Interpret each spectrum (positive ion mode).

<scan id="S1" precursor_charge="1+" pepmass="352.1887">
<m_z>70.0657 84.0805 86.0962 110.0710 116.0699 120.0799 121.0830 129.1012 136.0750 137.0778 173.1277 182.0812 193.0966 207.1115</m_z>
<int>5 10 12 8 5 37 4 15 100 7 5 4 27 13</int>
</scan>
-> Ion C17H26N3O5+, likely [M+H]+ of C17H25N3O5; structure open. Eluted at 155 s.
Chance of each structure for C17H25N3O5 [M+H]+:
- Gly-Tyr-Leu, CC(C)CC(NC(=O)C(Cc1ccc(O)cc1)NC(=O)CN)C(=O)O 7%
- Gly-Leu-Tyr, CC(C)CC(NC(=O)CN)C(=O)NC(Cc1ccc(O)cc1)C(=O)O 4%
- something else 89%
Peaks:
- 70.0657 = C4H8N+
- 84.0805 = C5H10N+
- 86.0962 = C5H12N+
- 110.0710 = C5H8N3+
- 116.0699 = C5H10NO2+
- 129.1012 = C6H13N2O+
- 136.0750 = C8H10NO+
- 173.1277 = C8H17N2O2+
- 182.0812 = C9H12NO3+
- 193.0966 = C10H13N2O2+
- 207.1115 = C11H15N2O2+

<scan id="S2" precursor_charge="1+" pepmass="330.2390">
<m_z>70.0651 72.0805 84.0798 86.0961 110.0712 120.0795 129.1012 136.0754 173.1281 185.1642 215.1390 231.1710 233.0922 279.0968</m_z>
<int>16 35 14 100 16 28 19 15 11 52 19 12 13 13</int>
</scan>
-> Ion C16H32N3O4+, likely [M+H]+ of C16H31N3O4; structure open. Eluted at 157 s.
Chance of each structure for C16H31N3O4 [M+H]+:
- Leu-Val-Val, CC(C)CC(N)C(=O)NC(C(=O)NC(C(=O)O)C(C)C)C(C)C 7%
- Ile-Val-Val, CCC(C)C(N)C(=O)NC(C(=O)NC(C(=O)O)C(C)C)C(C)C 5%
- Val-Leu-Val, CC(C)CC(NC(=O)C(N)C(C)C)C(=O)NC(C(=O)O)C(C)C 5%
- something else 83%
Peaks:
- 70.0651 = C4H8N+
- 72.0805 = C4H10N+
- 84.0798 = C5H10N+
- 86.0961 = C5H12N+
- 110.0712 = C5H8N3+
- 129.1012 = C6H13N2O+
- 136.0754 = C8H10NO+
- 173.1281 = C8H17N2O2+
- 185.1642 = C10H21N2O+
- 215.1390 = C10H19N2O3+
- 231.1710 = C11H23N2O3+ (loss of C5H9NO)

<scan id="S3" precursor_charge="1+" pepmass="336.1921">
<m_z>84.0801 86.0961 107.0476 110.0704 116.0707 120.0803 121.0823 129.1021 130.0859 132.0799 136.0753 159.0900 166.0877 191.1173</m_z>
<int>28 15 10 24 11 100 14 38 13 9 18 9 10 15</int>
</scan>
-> Ion C17H26N3O4+, likely [M+H]+ of C17H25N3O4; structure open. Eluted at 158 s.
Peaks:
- 84.0801 = C5H10N+
- 86.0961 = C5H12N+
- 110.0704 = C5H8N3+
- 116.0707 = C5H10NO2+
- 129.1021 = C6H13N2O+
- 130.0859 = C6H12NO2+
- 132.0799 = C9H10N+
- 136.0753 = C8H10NO+
- 159.0900 = C10H11N2+
- 191.1173 = C11H15N2O+

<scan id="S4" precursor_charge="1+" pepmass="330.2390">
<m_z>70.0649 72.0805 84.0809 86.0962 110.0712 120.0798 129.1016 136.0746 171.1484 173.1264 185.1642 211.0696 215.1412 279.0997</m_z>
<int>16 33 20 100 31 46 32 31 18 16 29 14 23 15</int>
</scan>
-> Ion C16H32N3O4+, likely [M+H]+ of C16H31N3O4; structure open. Eluted at 159 s.
Peaks:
- 70.0649 = C4H8N+
- 72.0805 = C4H10N+
- 84.0809 = C5H10N+
- 86.0962 = C5H12N+
- 110.0712 = C5H8N3+
- 129.1016 = C6H13N2O+
- 136.0746 = C8H10NO+
- 171.1484 = C9H19N2O+
- 173.1264 = C8H17N2O2+
- 185.1642 = C10H21N2O+
- 215.1412 = C15H19O+

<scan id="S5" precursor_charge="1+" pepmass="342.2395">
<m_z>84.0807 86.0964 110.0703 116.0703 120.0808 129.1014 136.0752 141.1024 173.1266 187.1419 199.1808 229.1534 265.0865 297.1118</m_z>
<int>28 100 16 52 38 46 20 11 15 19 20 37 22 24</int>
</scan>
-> Ion C17H32N3O4+, likely [M+H]+ of C17H31N3O4; structure open. Eluted at 160 s.
Peaks:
- 84.0807 = C5H10N+
- 86.0964 = C5H12N+
- 110.0703 = C5H8N3+
- 116.0703 = C5H10NO2+
- 129.1014 = C6H13N2O+
- 136.0752 = C8H10NO+
- 141.1024 = C7H13N2O+
- 173.1266 = C8H17N2O2+
- 187.1419 = C9H19N2O2+
- 199.1808 = C11H23N2O+
- 229.1534 = C11H21N2O3+

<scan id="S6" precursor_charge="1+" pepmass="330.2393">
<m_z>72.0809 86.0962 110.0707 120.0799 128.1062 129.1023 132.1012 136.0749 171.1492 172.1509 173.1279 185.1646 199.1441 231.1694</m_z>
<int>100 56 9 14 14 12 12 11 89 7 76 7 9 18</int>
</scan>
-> Ion C16H32N3O4+, likely [M+H]+ of C16H31N3O4; structure open. Eluted at 161 s.
Chance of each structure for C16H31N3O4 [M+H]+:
- Val-Val-Ile, CCC(C)C(NC(=O)C(NC(=O)C(N)C(C)C)C(C)C)C(=O)O 30%
- Val-Val-Leu, CC(C)CC(NC(=O)C(NC(=O)C(N)C(C)C)C(C)C)C(=O)O 9%
- something else 61%
Peaks:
- 72.0809 = C4H10N+
- 86.0962 = C5H12N+
- 110.0707 = C5H8N3+
- 128.1062 = C7H14NO+
- 129.1023 = C6H13N2O+
- 132.1012 = C6H14NO2+
- 136.0749 = C8H10NO+
- 171.1492 = C9H19N2O+
- 173.1279 = C8H17N2O2+
- 185.1646 = C10H21N2O+
- 199.1441 = C10H19N2O2+
- 231.1694 = C11H23N2O3+ (loss of C5H9NO)

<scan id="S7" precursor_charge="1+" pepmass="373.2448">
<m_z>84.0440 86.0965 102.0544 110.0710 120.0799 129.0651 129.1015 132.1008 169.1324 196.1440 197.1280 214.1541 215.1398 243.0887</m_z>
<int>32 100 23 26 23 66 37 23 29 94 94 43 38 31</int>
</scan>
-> Ion C17H33N4O5+, likely [M+H]+ of C17H32N4O5; structure open. Eluted at 161 s.
Peaks:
- 84.0440 = C4H6NO+
- 86.0965 = C5H12N+
- 102.0544 = C4H8NO2+
- 110.0710 = C5H8N3+
- 129.0651 = C5H9N2O2+
- 129.1015 = C6H13N2O+
- 132.1008 = C6H14NO2+
- 169.1324 = C9H17N2O+
- 196.1440 = C10H18N3O+
- 197.1280 = C10H17N2O2+
- 214.1541 = C10H20N3O2+

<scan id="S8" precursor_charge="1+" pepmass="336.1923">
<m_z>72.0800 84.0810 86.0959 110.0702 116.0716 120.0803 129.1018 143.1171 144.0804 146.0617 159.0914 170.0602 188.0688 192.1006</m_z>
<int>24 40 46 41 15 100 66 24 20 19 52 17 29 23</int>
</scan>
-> Ion C17H26N3O4+, likely [M+H]+ of C17H25N3O4; structure open. Eluted at 162 s.
Peaks:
- 72.0800 = C4H10N+
- 84.0810 = C5H10N+
- 86.0959 = C5H12N+
- 110.0702 = C5H8N3+
- 129.1018 = C6H13N2O+
- 143.1171 = C7H15N2O+
- 144.0804 = C10H10N+
- 159.0914 = C10H11N2+
- 170.0602 = C11H8NO+
- 188.0688 = C11H10NO2+
- 192.1006 = C11H14NO2+

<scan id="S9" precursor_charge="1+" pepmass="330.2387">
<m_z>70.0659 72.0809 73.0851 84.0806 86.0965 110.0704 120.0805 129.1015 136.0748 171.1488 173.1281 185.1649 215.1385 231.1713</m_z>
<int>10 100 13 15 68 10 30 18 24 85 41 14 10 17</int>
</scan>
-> Ion C16H32N3O4+, likely [M+H]+ of C16H31N3O4; structure open. Eluted at 162 s.
Chance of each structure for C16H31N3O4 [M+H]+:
- Val-Val-Ile, CCC(C)C(NC(=O)C(NC(=O)C(N)C(C)C)C(C)C)C(=O)O 30%
- Val-Val-Leu, CC(C)CC(NC(=O)C(NC(=O)C(N)C(C)C)C(C)C)C(=O)O 9%
- something else 61%
Peaks:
- 70.0659 = C4H8N+
- 72.0809 = C4H10N+
- 84.0806 = C5H10N+
- 86.0965 = C5H12N+
- 110.0704 = C5H8N3+
- 129.1015 = C6H13N2O+
- 136.0748 = C8H10NO+
- 171.1488 = C9H19N2O+
- 173.1281 = C8H17N2O2+
- 185.1649 = C10H21N2O+
- 215.1385 = C10H19N2O3+
- 231.1713 = C14H21N3+•

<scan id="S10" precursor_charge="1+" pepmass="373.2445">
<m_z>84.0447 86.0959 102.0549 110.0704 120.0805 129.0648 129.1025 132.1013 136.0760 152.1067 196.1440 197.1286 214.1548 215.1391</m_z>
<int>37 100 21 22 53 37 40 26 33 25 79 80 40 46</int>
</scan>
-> Ion C17H33N4O5+, likely [M+H]+ of C17H32N4O5; structure open. Eluted at 164 s.
Peaks:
- 84.0447 = C4H6NO+
- 86.0959 = C5H12N+
- 102.0549 = C4H8NO2+
- 110.0704 = C5H8N3+
- 129.0648 = C5H9N2O2+
- 129.1025 = C6H13N2O+
- 132.1013 = C6H14NO2+
- 136.0760 = C8H10NO+
- 152.1067 = C9H14NO+
- 196.1440 = C10H18N3O+
- 197.1286 = C10H17N2O2+
- 214.1548 = C10H20N3O2+
- 215.1391 = C10H19N2O3+

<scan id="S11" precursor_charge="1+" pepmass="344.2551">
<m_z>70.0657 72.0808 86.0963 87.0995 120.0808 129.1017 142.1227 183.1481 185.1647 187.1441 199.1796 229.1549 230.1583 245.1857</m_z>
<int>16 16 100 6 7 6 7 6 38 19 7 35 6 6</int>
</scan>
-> Ion C17H34N3O4+, likely [M+H]+ of C17H33N3O4; structure open. Class: Polypeptides. Eluted at 173 s.
Peaks:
- 70.0657 = C4H8N+
- 72.0808 = C4H10N+
- 86.0963 = C5H12N+
- 129.1017 = C6H13N2O+
- 142.1227 = C8H16NO+
- 183.1481 = C10H19N2O+
- 185.1647 = C10H21N2O+
- 187.1441 = C9H19N2O2+
- 199.1796 = C11H23N2O+
- 229.1549 = C11H21N2O3+
- 245.1857 = C12H25N2O3+ (loss of C5H9NO)

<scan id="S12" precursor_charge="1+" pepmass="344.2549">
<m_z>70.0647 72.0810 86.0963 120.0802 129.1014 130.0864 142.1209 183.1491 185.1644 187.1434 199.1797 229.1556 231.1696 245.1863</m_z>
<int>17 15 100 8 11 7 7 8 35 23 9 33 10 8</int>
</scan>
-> Ion C17H34N3O4+, likely [M+H]+ of C17H33N3O4; structure open. Class: Polypeptides. Eluted at 175 s.
Peaks:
- 70.0647 = C4H8N+
- 72.0810 = C4H10N+
- 86.0963 = C5H12N+
- 129.1014 = C6H13N2O+
- 130.0864 = C6H12NO2+
- 142.1209 = C8H16NO+
- 183.1491 = C10H19N2O+
- 185.1644 = C10H21N2O+
- 187.1434 = C9H19N2O2+
- 199.1797 = C11H23N2O+
- 229.1556 = C14H19N3+•
- 231.1696 = C11H23N2O3+
- 245.1863 = C12H25N2O3+ (loss of C5H9NO)

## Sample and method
Source: Homo sapiens
Acquired on: maXis
Material: homogenized human fecal material
Method: positive polarity, maXis Q-TOF
Study: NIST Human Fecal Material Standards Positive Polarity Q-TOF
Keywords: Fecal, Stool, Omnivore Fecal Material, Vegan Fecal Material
